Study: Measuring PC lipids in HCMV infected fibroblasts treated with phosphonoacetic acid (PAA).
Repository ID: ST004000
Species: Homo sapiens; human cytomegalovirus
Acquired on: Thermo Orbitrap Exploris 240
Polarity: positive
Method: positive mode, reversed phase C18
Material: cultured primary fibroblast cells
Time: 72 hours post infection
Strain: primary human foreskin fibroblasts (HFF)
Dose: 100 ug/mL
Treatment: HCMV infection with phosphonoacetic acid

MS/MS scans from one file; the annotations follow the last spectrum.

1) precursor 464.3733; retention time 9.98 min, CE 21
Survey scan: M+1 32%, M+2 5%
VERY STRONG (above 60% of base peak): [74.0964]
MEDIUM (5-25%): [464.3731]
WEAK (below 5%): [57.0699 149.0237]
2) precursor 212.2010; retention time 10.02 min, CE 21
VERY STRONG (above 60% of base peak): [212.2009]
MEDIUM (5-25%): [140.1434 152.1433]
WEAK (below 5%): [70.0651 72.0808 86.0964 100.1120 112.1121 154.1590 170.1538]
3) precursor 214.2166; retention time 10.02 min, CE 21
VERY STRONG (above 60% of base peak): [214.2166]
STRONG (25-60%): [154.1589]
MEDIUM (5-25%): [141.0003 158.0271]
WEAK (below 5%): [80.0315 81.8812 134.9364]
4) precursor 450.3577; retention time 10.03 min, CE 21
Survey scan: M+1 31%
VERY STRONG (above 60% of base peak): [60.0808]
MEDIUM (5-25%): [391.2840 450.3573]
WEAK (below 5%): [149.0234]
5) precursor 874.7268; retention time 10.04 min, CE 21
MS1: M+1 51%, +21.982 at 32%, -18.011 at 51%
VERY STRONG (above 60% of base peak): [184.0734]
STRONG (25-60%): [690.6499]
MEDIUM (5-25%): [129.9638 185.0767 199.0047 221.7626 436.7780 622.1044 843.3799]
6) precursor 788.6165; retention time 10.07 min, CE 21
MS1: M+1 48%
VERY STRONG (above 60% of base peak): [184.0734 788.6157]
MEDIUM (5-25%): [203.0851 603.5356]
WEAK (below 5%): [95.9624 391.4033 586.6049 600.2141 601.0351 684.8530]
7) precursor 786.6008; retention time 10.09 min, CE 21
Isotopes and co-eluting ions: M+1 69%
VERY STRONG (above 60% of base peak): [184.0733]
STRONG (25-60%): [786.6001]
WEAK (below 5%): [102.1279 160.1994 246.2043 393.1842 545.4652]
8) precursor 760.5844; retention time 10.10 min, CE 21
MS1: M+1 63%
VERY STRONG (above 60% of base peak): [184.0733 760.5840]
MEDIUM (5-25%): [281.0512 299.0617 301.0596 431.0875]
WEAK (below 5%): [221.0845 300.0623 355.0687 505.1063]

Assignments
1 (464.3733): Tentative composition C28H50NO4+.
Annotated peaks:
m/z 464.3731 C28H50NO4+ precursor
m/z 74.0964 C4H12N+
2 (212.2010): The ion is C13H26NO+.
Annotated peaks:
m/z 212.2009 C13H26NO+ precursor
m/z 170.1538 C10H20NO+ (loss of C3H6)
m/z 154.1590 C10H20N+ (loss of C3H6O)
m/z 152.1433 C10H18N+ (loss of C3H8O)
m/z 140.1434 C9H18N+ (loss of C4H8O)
m/z 112.1121 C7H14N+
m/z 100.1120 C6H14N+
m/z 86.0964 C5H12N+
m/z 72.0808 C4H10N+
m/z 70.0651 C4H8N+
3 (214.2166): C13H28NO+; most likely C13H27NO as [M+H]+. No structure assigned.
Annotated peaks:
m/z 214.2166 C13H28NO+ precursor
m/z 154.1589 C10H20N+ (loss of C3H8O)
4 (450.3577): The ion is C27H48NO4+.
Annotated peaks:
m/z 450.3573 C27H48NO4+ precursor
m/z 391.2840 C24H39O4+ (loss of C3H9N)
m/z 60.0808 C3H10N+
5 (874.7268): phosphatidylcholine; PC 42:0; C50H100NO8P; [M+H]+.
Annotated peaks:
m/z 184.0734 C5H15NO4P+
6 (788.6165): phosphatidylcholine; PC 36:1; C44H86NO8P; [M+H]+. Sum composition; the individual chains are not resolved.
Annotated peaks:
m/z 788.6157 C44H87NO8P+ precursor
m/z 603.5356 C39H71O4+
m/z 203.0851 C16H11+
m/z 184.0734 C5H15NO4P+
7 (786.6008): Level 3: PC 36:2 | C44H84NO8P | [M+H]+.
Annotated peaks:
m/z 786.6001 C44H85NO8P+ precursor
m/z 184.0733 C5H15NO4P+
8 (760.5844): PC 34:1, C42H82NO8P, [M+H]+; phosphatidylcholine by its class-specific fragments. Sum composition; the individual chains are not resolved.
Annotated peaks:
m/z 760.5840 C42H83NO8P+ precursor
m/z 184.0733 C5H15NO4P+
